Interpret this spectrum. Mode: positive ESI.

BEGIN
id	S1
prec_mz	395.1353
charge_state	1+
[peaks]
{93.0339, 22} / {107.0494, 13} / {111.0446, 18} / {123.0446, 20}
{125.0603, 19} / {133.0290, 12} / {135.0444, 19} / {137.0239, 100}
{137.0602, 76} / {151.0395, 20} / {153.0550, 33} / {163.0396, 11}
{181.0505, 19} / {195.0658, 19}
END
C19H23O9+; most likely C19H22O9 as [M+H]+. No structure assigned. Estimated probability 0.96. tR 3.3 min.
Annotated peaks: 93.0339 C6H5O+; 107.0494 C7H7O+; 111.0446 C6H7O2+; 123.0446 C7H7O2+; 125.0603 C7H9O2+; 133.0290 C8H5O2+; 135.0444 C8H7O2+; 137.0239 C7H5O3+; 137.0602 C8H9O2+; 151.0395 C8H7O3+; 153.0550 C8H9O3+; 163.0396 C9H7O3+; 181.0505 C9H9O4+; 195.0658 C10H11O4+
Chance of each structure for C19H22O9 [M+H]+: COc1cc(C(O)C(O)CO)ccc1OC(CO)C(=O)c1ccc(O)c(O)c1 (in silico): 12%; COc1cc(C(O)C(CO)Oc2c(O)cc(C(=O)CCO)cc2O)ccc1O: 4%; COc1cc(C(O)C(CO)Oc2c(OC)cc(C(=O)O)cc2OC)ccc1O: 3%; other: 81%

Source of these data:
Organism or sample type: Mus musculus
Acquired on: Q Exactive
Dataset: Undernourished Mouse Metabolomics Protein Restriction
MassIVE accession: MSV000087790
